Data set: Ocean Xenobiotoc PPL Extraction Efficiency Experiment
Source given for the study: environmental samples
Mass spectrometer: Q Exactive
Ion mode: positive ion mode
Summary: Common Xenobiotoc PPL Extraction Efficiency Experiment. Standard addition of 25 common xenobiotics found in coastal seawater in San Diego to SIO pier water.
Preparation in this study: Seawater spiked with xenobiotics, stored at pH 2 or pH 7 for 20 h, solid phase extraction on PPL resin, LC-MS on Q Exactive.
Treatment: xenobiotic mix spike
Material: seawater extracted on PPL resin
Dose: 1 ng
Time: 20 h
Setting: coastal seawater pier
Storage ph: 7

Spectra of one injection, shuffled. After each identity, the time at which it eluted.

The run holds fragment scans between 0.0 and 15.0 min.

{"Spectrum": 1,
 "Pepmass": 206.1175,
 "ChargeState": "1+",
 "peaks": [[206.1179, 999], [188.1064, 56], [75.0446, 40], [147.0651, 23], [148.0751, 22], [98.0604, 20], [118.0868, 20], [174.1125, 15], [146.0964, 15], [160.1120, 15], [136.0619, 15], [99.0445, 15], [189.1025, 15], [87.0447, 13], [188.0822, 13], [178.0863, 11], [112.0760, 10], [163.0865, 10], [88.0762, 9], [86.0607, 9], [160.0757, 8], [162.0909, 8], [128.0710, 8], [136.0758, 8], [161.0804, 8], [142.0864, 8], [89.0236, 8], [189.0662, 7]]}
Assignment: The ion is C12H16NO2+. Retention time: 1.0 min.
Assigned peaks: 206.1179 precursor; 188.1064 C12H14NO+ loss of H2O; 178.0863 C10H12NO2+ loss of C2H4; 162.0909 C10H12NO+ loss of C2H4O; 160.1120 C11H14N+ loss of CH2O2; 160.0757 C10H10NO+ loss of C2H6O; 148.0751 C9H10NO+ loss of C3H6O; 146.0964 C10H12N+ loss of C2H4O2; 142.0864 C7H12NO2+ loss of C5H4; 136.0758 C8H10NO+ loss of C4H6O; 128.0710 C6H10NO2+ loss of C6H6; 118.0868 C5H12NO2+ loss of C7H4; 112.0760 C6H10NO+ loss of C6H6O; 99.0445 C5H7O2+; 98.0604 C5H8NO+; 88.0762 C4H10NO+; 87.0447 C4H7O2+; 86.0607 C4H8NO+; 75.0446 C3H7O2+

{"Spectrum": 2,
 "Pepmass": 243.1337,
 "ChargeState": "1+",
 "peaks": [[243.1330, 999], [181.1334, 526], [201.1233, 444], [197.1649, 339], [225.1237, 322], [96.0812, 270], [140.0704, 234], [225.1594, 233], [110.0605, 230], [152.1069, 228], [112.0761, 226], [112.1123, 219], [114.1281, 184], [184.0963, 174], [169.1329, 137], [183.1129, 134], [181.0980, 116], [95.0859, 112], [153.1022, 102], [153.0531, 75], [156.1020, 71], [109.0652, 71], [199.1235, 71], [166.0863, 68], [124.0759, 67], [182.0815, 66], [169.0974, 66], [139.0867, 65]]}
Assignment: The ion is C11H19N2O4+. Retention time: 1.2 min.
Assigned peaks: 243.1330 precursor; 225.1237 C11H17N2O3+ loss of H2O; 201.1233 C9H17N2O3+ loss of C2H2O; 184.0963 C9H14NO3+ loss of C2H5NO; 183.1129 C9H15N2O2+ loss of C2H4O2; 182.0815 C9H12NO3+ loss of C2H7NO; 181.1334 C10H17N2O+ loss of CH2O3; 181.0980 C9H13N2O2+ loss of C2H6O2; 169.1329 C9H17N2O+ loss of C2H2O3; 169.0974 C8H13N2O2+ loss of C3H6O2; 166.0863 C9H12NO2+ loss of C2H7NO2; 156.1020 C8H14NO2+ loss of C3H5NO2; 153.1022 C8H13N2O+ loss of C3H6O3; 152.1069 C9H14NO+ loss of C2H5NO3; 140.0704 C7H10NO2+; 139.0867 C7H11N2O+; 124.0759 C7H10NO+; 114.1281 C7H16N+; 112.1123 C7H14N+; 112.0761 C6H10NO+; 110.0605 C6H8NO+; 109.0652 C7H9O+; 96.0812 C6H10N+; 95.0859 C7H11+

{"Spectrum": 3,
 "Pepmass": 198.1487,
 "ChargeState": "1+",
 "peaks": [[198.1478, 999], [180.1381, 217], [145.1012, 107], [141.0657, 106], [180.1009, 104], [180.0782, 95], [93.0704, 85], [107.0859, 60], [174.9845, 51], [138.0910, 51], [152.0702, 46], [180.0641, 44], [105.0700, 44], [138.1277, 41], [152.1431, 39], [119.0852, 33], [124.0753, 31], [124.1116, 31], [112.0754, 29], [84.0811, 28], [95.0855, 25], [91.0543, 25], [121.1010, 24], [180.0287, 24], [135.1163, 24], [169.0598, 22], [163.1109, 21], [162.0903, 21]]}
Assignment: The ion is C11H20NO2+. Retention time: 1.8 min.
Assigned peaks: 198.1478 precursor; 180.1381 C11H18NO+ loss of H2O; 152.1431 C10H18N+ loss of CH2O2; 145.1012 C11H13+ loss of 2 H2O + NH3; 138.1277 C9H16N+ loss of C2H4O2; 138.0910 C8H12NO+ loss of C3H8O; 135.1163 C10H15+ loss of CH5NO2; 124.1116 C8H14N+ loss of C3H6O2; 124.0753 C7H10NO+ loss of C4H10O; 119.0852 C9H11+ loss of C2H9NO2; 112.0754 C6H10NO+ loss of C5H10O; 107.0859 C8H11+ loss of C3H9NO2; 105.0700 C8H9+ loss of C3H11NO2; 95.0855 C7H11+; 93.0704 C7H9+; 91.0543 C7H7+; 84.0811 C5H10N+

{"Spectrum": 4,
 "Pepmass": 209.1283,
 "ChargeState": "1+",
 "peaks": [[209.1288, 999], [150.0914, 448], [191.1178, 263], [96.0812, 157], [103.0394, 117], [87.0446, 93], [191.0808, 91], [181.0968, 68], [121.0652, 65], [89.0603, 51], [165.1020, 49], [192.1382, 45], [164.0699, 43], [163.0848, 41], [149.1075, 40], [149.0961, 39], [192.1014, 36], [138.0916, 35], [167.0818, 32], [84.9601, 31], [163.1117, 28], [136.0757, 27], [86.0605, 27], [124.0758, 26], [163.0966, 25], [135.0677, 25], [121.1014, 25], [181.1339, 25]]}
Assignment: The ion is C11H17N2O2+. Retention time: 1.6 min.
Assigned peaks: 209.1288 precursor; 192.1014 C11H14NO2+ loss of NH3; 191.1178 C11H15N2O+ loss of H2O; 181.1339 C10H17N2O+ loss of CO; 181.0968 C9H13N2O2+ loss of C2H4; 167.0818 C8H11N2O2+ loss of C3H6; 165.1020 C9H13N2O+ loss of C2H4O; 150.0914 C9H12NO+ loss of C2H5NO; 149.1075 C9H13N2+ loss of C2H4O2; 149.0961 C10H13O+ loss of CH4N2O; 138.0916 C8H12NO+ loss of C3H5NO; 136.0757 C8H10NO+ loss of C3H7NO; 124.0758 C7H10NO+ loss of C4H7NO; 121.0652 C8H9O+ loss of C3H8N2O; 96.0812 C6H10N+; 87.0446 C4H7O2+; 86.0605 C4H8NO+

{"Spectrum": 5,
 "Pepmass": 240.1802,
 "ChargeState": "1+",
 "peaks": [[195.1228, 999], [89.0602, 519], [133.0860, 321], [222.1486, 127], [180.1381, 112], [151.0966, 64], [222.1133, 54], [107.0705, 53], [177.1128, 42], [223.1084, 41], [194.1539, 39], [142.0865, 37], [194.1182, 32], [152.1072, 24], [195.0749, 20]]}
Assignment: C10H26NO5+; most likely C10H22O5 as [M+NH4]+. No structure assigned. Likely class: Organooxygen compounds. Retention time: 1.8 min.
Candidates for C10H22O5 [M+NH4]+, with the chance of each: 43% 3,6,9,12-Tetraoxatetradecan-1-ol, CCOCCOCCOCCOCCO; 57% other
Assigned peaks: 195.1228 C8H19O5+ loss of C2H7N; 177.1128 C8H17O4+ loss of C2H9NO; 151.0966 C6H15O4+ loss of C4H11NO; 107.0705 C4H11O3+; 89.0602 C4H9O2+

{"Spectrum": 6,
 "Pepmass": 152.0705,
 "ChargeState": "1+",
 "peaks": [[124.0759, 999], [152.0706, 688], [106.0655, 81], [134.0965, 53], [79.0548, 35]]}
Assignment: The ion is C8H10NO2+. Retention time: 1.0 min.
Assigned peaks: 152.0706 precursor; 124.0759 C7H10NO+ loss of CO; 106.0655 C7H8N+ loss of CH2O2

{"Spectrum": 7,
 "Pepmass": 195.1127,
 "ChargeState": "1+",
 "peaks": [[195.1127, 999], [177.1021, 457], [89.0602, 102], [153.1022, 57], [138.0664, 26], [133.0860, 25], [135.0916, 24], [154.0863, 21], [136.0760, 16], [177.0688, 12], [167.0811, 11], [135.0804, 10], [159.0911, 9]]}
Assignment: The ion is C10H15N2O2+. Retention time: 1.2 min.
Candidates for C10H14N2O2 [M+H]+, with the chance of each: 13% Laccarin, CC(O)=C1C(O)=NC2C1=NCCC2C; 87% other
Assigned peaks: 195.1127 precursor; 177.1021 C10H13N2O+ loss of H2O; 154.0863 C8H12NO2+ loss of C2H3N; 153.1022 C8H13N2O+ loss of C2H2O; 135.0916 C8H11N2+ loss of C2H4O2

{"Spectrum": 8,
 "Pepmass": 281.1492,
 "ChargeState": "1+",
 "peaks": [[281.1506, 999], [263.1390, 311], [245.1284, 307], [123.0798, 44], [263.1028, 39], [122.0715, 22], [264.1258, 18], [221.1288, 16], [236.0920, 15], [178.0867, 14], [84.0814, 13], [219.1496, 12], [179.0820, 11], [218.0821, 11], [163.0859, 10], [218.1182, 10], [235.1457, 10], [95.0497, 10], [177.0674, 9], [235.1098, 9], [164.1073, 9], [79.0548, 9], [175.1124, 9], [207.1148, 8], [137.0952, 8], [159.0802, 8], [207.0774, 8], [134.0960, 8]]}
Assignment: The ion is C14H21N2O4+. Retention time: 1.7 min.
Candidates for C14H20N2O4 [M+H]+, with the chance of each: 16% NCCCC(NC(Cc1ccccc1)C(=O)O)C(=O)O; 9% 2,5-bis(propylamino)terephthalic acid, CCCNc1cc(C(=O)O)c(NCCC)cc1C(=O)O; 75% other
Assigned peaks: 281.1506 precursor; 263.1390 C14H19N2O3+ loss of H2O; 245.1284 C14H17N2O2+ loss of 2 H2O; 236.0920 C12H14NO4+ loss of C2H7N; 221.1288 C12H17N2O2+ loss of C2H4O2; 178.0867 C10H12NO2+; 84.0814 C5H10N+

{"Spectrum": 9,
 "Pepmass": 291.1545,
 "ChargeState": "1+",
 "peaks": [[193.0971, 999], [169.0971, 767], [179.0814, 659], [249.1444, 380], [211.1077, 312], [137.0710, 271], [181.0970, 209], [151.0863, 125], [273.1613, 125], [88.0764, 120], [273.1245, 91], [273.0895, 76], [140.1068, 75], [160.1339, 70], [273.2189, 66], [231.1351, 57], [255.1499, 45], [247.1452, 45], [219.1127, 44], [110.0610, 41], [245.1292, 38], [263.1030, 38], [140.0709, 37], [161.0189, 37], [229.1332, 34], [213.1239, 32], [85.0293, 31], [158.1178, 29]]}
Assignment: C12H23N2O6+; most likely C12H22N2O6 as [M+H]+. No structure assigned. Retention time: 1.2 min.
Assigned peaks: 249.1444 C10H21N2O5+ loss of C2H2O; 231.1351 C10H19N2O4+ loss of C2H4O2; 219.1127 C12H15N2O2+ loss of H8O4; 211.1077 C10H15N2O3+ loss of C2H8O3; 193.0971 C10H13N2O2+ loss of C2H10O4; 181.0970 C9H13N2O2+; 179.0814 C9H11N2O2+; 169.0971 C8H13N2O2+; 160.1339 C8H18NO2+; 151.0863 C8H11N2O+; 140.1068 C8H14NO+; 137.0710 C7H9N2O+; 110.0610 C6H8NO+; 88.0764 C4H10NO+

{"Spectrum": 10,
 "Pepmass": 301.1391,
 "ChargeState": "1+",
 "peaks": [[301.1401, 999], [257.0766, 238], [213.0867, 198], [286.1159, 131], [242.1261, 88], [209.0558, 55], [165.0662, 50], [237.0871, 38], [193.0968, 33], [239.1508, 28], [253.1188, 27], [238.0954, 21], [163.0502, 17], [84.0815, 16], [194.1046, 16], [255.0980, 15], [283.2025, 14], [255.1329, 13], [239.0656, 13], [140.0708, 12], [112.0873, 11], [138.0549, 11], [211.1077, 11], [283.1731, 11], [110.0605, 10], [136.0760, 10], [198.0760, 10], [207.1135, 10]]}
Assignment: C13H21N2O6+; most likely C13H20N2O6 as [M+H]+. No structure assigned. Retention time: 1.0 min.
Assigned peaks: 301.1401 precursor; 286.1159 C12H18N2O6+•; 257.0766 C10H13N2O6+ loss of C3H8; 255.0980 C11H15N2O5+ loss of C2H6O; 253.1188 C12H17N2O4+ loss of CH4O2; 242.1261 C11H18N2O4+•; 237.0871 C11H13N2O4+ loss of C2H8O2; 213.0867 C9H13N2O4+ loss of C4H8O2; 211.1077 C10H15N2O3+ loss of C3H6O3; 207.1135 C11H15N2O2+ loss of C2H6O4; 198.0760 C9H12NO4+; 193.0968 C10H13N2O2+; 165.0662 C8H9N2O2+; 163.0502 C8H7N2O2+; 140.0708 C7H10NO2+; 138.0549 C7H8NO2+; 136.0760 C8H10NO+; 110.0605 C6H8NO+; 84.0815 C5H10N+

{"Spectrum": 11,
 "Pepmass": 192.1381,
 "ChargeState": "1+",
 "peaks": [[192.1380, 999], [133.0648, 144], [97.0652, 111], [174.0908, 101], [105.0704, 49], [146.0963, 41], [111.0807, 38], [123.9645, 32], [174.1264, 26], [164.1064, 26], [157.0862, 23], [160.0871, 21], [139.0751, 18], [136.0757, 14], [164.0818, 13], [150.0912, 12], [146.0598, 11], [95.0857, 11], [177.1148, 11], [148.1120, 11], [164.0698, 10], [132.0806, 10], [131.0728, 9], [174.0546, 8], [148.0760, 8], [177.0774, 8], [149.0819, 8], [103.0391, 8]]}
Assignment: The ion is C12H18NO+. Retention time: 1.7 min.
Assigned peaks: 192.1380 precursor; 164.1064 C10H14NO+ loss of C2H4; 150.0912 C9H12NO+ loss of C3H6; 148.1120 C10H14N+ loss of C2H4O; 148.0760 C9H10NO+ loss of C3H8; 146.0963 C10H12N+ loss of C2H6O; 136.0757 C8H10NO+ loss of C4H8; 133.0648 C9H9O+ loss of C3H9N; 132.0806 C9H10N+ loss of C3H8O; 111.0807 C7H11O+ loss of C5H7N; 105.0704 C8H9+ loss of C4H9NO; 97.0652 C6H9O+ loss of C6H9N; 95.0857 C7H11+ loss of C5H7NO

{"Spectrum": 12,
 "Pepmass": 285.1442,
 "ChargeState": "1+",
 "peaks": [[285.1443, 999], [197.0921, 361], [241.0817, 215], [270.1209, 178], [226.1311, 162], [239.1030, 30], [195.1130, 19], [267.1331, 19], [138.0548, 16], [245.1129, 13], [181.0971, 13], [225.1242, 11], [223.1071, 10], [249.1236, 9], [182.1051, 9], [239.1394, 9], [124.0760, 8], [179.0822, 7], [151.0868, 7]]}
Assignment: [M+H]+, C13H20N2O5, CC=CNC1=C(OC)C(=NCC(=O)O)CC(O)(CO)C1, Palythene [level 2] Ambiguous: CCC=NC1=C(OC)C(=NCC(=O)O)CC(O)(CO)C1 fits too. Compound class: Organic acids and derivatives / Carboxylic acids and derivatives. Retention time: 1.3 min.
Assigned peaks: 285.1443 precursor; 270.1209 C12H18N2O5+•; 241.0817 C10H13N2O5+ loss of C3H8; 239.1030 C11H15N2O4+ loss of C2H6O; 226.1311 C11H18N2O3+•; 197.0921 C9H13N2O3+ loss of C4H8O2; 195.1130 C10H15N2O2+ loss of C3H6O3; 179.0822 C9H11N2O2+; 138.0548 C7H8NO2+

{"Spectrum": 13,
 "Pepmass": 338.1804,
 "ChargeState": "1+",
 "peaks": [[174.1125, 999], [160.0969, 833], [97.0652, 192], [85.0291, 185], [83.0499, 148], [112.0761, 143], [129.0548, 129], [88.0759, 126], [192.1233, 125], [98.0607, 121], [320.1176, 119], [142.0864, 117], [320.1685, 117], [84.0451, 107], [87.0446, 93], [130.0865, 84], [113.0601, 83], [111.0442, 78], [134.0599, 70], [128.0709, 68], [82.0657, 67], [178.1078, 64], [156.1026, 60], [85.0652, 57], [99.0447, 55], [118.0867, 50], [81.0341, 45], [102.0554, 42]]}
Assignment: The ion is C14H28NO8+. Likely class: Organooxygen compounds. Retention time: 1.0 min.
Assigned peaks: 192.1233 C8H18NO4+; 178.1078 C7H16NO4+; 174.1125 C8H16NO3+; 160.0969 C7H14NO3+; 156.1026 C8H14NO2+; 142.0864 C7H12NO2+; 134.0599 C8H8NO+; 130.0865 C6H12NO2+; 129.0548 C6H9O3+; 128.0709 C6H10NO2+; 118.0867 C5H12NO2+; 113.0601 C6H9O2+; 112.0761 C6H10NO+; 111.0442 C6H7O2+; 102.0554 C4H8NO2+; 99.0447 C5H7O2+; 98.0607 C5H8NO+; 97.0652 C6H9O+; 88.0759 C4H10NO+; 87.0446 C4H7O2+; 85.0652 C5H9O+; 85.0291 C4H5O2+; 84.0451 C4H6NO+; 83.0499 C5H7O+; 82.0657 C5H8N+; 81.0341 C5H5O+

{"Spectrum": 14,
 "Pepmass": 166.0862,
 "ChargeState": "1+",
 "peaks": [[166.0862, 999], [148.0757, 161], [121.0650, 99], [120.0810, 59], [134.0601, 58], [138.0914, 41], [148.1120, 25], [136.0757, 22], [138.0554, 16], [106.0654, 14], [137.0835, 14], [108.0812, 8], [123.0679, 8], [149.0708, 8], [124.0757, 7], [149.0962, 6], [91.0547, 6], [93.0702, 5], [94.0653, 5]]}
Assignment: The ion is C9H12NO2+. Retention time: 1.0 min.
Assigned peaks: 166.0862 precursor; 148.0757 C9H10NO+ loss of H2O; 138.0914 C8H12NO+ loss of CO; 138.0554 C7H8NO2+ loss of C2H4; 136.0757 C8H10NO+ loss of CH2O; 134.0601 C8H8NO+ loss of CH4O; 124.0757 C7H10NO+ loss of C2H2O; 121.0650 C8H9O+ loss of CH3NO; 120.0810 C8H10N+ loss of CH2O2; 108.0812 C7H10N+ loss of C2H2O2; 106.0654 C7H8N+ loss of C2H4O2

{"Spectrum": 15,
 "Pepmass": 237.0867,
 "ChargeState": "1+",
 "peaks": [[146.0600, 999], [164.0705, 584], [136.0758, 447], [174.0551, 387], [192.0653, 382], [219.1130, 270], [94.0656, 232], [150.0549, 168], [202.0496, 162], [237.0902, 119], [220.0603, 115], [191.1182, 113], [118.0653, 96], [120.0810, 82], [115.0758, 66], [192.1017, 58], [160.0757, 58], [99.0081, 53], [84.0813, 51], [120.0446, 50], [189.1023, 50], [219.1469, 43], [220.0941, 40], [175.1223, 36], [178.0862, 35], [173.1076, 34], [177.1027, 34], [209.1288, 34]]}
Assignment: Tentative: Formylkynurenine (C11H12N2O4, [M+H]+), NC(CC(=O)c1ccccc1NC=O)C(=O)O, or a close isomer. Compound class: Organic oxygen compounds / Organooxygen compounds. Retention time: 1.6 min.
Assigned peaks: 237.0902 precursor; 220.0603 C11H10NO4+ loss of NH3; 202.0496 C11H8NO3+ loss of H2O + NH3; 192.0653 C10H10NO3+ loss of CH3NO; 174.0551 C10H8NO2+ loss of CH5NO2; 164.0705 C9H10NO2+ loss of C2H3NO2; 150.0549 C8H8NO2+ loss of C3H5NO2; 146.0600 C9H8NO+ loss of C2H5NO3; 136.0758 C8H10NO+; 120.0446 C7H6NO+; 118.0653 C8H8N+; 99.0081 C4H3O3+; 94.0656 C6H8N+; 84.0813 C5H10N+

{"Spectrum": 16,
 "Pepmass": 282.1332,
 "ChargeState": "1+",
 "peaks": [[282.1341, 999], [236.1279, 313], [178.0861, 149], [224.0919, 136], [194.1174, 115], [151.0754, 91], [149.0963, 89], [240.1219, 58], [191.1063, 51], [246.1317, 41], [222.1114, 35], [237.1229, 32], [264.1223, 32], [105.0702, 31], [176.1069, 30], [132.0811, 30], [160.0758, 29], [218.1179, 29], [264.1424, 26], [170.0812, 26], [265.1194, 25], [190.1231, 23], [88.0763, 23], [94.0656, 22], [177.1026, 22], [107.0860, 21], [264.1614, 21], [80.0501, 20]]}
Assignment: C14H20NO5+; most likely C14H19NO5 as [M+H]+. No structure assigned. Retention time: 1.7 min.
Candidates for C14H19NO5 [M+H]+, with the chance of each: 22% CC(=O)C=CC=C(C)C1CNC(C(=O)O)C1CC(=O)O (in silico); 78% other
Assigned peaks: 282.1341 precursor; 236.1279 C13H18NO3+ loss of CH2O2; 224.0919 C11H14NO4+ loss of C3H6O; 218.1179 C13H16NO2+ loss of CH2O2 + H2O; 194.1174 C11H16NO2+ loss of C3H4O3; 191.1063 C12H15O2+ loss of C2H5NO3; 190.1231 C12H16NO+ loss of C2H4O4; 178.0861 C10H12NO2+; 176.1069 C11H14NO+; 170.0812 C8H12NO3+; 160.0758 C10H10NO+; 151.0754 C9H11O2+; 149.0963 C10H13O+; 132.0811 C9H10N+; 107.0860 C8H11+; 105.0702 C8H9+; 94.0656 C6H8N+; 88.0763 C4H10NO+; 80.0501 C5H6N+

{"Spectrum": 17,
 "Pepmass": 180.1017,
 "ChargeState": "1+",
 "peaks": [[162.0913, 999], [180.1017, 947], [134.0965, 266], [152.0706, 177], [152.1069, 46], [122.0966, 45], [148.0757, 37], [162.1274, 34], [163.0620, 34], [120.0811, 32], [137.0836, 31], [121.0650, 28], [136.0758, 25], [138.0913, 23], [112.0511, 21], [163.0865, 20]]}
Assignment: C10H14NO2+; most likely C10H13NO2 as [M+H]+. No structure assigned. Retention time: 1.3 min.
Candidates for C10H13NO2 [M+H]+, with the chance of each: 9% fusaric acid, CCCCc1ccc(C(=O)O)nc1; 4% 3-(5-ethyl-2-pyridinyl)propanoic acid, CCc1ccc(CCC(=O)O)nc1; 87% other
Assigned peaks: 180.1017 precursor; 162.0913 C10H12NO+ loss of H2O; 152.1069 C9H14NO+ loss of CO; 152.0706 C8H10NO2+ loss of C2H4; 134.0965 C9H12N+ loss of CH2O2; 122.0966 C8H12N+ loss of C2H2O2

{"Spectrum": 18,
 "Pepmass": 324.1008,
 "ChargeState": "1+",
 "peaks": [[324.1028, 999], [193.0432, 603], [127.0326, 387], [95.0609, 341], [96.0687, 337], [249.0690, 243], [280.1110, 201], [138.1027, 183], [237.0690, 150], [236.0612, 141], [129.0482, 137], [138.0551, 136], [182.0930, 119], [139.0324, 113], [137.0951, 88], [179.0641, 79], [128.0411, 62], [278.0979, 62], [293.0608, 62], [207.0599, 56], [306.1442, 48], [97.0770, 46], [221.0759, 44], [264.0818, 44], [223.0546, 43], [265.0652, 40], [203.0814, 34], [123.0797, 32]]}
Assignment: The ion is C14H18N3O4S+. Retention time: 1.0 min.
Assigned peaks: 324.1028 precursor; 280.1110 C13H18N3O2S+ loss of CO2; 265.0652 C12H13N2O3S+ loss of C2H5NO; 249.0690 C12H13N2O2S+ loss of C2H5NO2; 237.0690 C11H13N2O2S+ loss of C3H5NO2; 236.0612 C11H12N2O2S+•; 223.0546 C10H11N2O2S+; 207.0599 C10H11N2OS+; 203.0814 C11H11N2O2+; 193.0432 C9H9N2OS+; 182.0930 C8H12N3O2+; 179.0641 C9H11N2S+; 139.0324 C6H7N2S+; 138.1027 C7H12N3+; 138.0551 C7H8NO2+; 137.0951 C7H11N3+•; 129.0482 C5H9N2S+; 127.0326 C5H7N2S+; 97.0770 C5H9N2+; 95.0609 C5H7N2+

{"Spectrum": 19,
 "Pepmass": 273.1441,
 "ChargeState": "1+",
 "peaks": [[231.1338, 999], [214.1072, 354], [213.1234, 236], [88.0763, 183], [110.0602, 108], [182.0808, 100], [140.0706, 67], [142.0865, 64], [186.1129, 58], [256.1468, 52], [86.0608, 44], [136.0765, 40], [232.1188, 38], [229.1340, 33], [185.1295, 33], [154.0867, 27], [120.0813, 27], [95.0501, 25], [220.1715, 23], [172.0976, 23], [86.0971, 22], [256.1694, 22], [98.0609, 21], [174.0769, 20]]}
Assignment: The ion is C12H21N2O5+. Retention time: 1.5 min.
Assigned peaks: 231.1338 C10H19N2O4+ loss of C2H2O; 214.1072 C10H16NO4+ loss of C2H5NO; 213.1234 C10H17N2O3+ loss of C2H4O2; 186.1129 C9H16NO3+ loss of C3H5NO2; 182.0808 C9H12NO3+ loss of C3H9NO2; 142.0865 C7H12NO2+; 140.0706 C7H10NO2+; 110.0602 C6H8NO+; 88.0763 C4H10NO+; 86.0608 C4H8NO+

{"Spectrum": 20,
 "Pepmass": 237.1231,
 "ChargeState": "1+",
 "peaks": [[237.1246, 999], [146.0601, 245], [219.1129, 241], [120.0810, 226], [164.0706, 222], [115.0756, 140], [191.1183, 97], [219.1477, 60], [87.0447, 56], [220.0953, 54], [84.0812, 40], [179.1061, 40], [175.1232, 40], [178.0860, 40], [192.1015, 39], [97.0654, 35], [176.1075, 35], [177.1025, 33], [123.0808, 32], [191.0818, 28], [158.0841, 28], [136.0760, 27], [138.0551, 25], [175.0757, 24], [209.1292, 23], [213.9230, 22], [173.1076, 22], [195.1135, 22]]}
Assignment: C12H17N2O3+; most likely C12H16N2O3 as [M+H]+. No structure assigned. Retention time: 1.8 min.
Assigned peaks: 237.1246 precursor; 219.1129 C12H15N2O2+ loss of H2O; 209.1292 C11H17N2O2+ loss of CO; 195.1135 C10H15N2O2+ loss of C2H2O; 192.1015 C11H14NO2+ loss of CH3NO; 191.1183 C11H15N2O+ loss of CH2O2; 191.0818 C10H11N2O2+ loss of C2H6O; 179.1061 C11H15O2+ loss of CH2N2O; 178.0860 C10H12NO2+ loss of C2H5NO; 177.1025 C10H13N2O+ loss of C2H4O2; 176.1075 C11H14NO+ loss of CH3NO2; 175.1232 C11H15N2+ loss of CH2O3; 175.0757 C11H11O2+ loss of CH6N2O; 173.1076 C11H13N2+ loss of CH2O2 + H2O; 164.0706 C9H10NO2+ loss of C3H7NO; 158.0841 C10H10N2+•; 146.0601 C9H8NO+ loss of C3H9NO2; 138.0551 C7H8NO2+ loss of C5H9NO; 136.0760 C8H10NO+; 120.0810 C8H10N+; 115.0756 C6H11O2+; 97.0654 C6H9O+; 87.0447 C4H7O2+; 84.0812 C5H10N+

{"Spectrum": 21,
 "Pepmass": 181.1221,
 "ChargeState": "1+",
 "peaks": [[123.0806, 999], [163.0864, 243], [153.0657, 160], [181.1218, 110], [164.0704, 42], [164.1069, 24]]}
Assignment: The ion is C11H17O2+. Another ion of the same compound would help confirm this. Retention time: 1.0 min.

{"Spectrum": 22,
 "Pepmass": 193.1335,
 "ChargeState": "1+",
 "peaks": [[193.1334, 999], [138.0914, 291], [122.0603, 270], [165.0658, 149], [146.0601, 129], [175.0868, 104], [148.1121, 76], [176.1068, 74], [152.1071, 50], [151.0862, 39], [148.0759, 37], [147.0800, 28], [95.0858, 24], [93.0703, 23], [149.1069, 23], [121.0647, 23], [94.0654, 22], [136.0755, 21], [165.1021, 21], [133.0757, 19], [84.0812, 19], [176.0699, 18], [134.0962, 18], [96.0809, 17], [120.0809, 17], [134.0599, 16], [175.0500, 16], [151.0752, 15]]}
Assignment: The ion is C11H17N2O+. Retention time: 1.0 min.
Assigned peaks: 193.1334 precursor; 176.1068 C11H14NO+ loss of NH3; 165.1021 C9H13N2O+ loss of C2H4; 152.1071 C9H14NO+ loss of C2H3N; 151.0862 C8H11N2O+ loss of C3H6; 149.1069 C9H13N2+ loss of C2H4O; 148.1121 C10H14N+ loss of CH3NO; 148.0759 C9H10NO+ loss of C2H7N; 147.0800 C10H11O+ loss of CH6N2; 138.0914 C8H12NO+ loss of C3H5N; 136.0755 C8H10NO+ loss of C3H7N; 134.0962 C9H12N+ loss of C2H5NO; 134.0599 C8H8NO+ loss of C3H9N; 133.0757 C8H9N2+ loss of C3H8O; 122.0603 C7H8NO+ loss of C4H9N; 121.0647 C8H9O+ loss of C3H8N2; 120.0809 C8H10N+ loss of C3H7NO; 96.0809 C6H10N+ loss of C5H7NO; 95.0858 C7H11+ loss of C4H6N2O; 94.0654 C6H8N+ loss of C5H9NO; 93.0703 C7H9+; 84.0812 C5H10N+
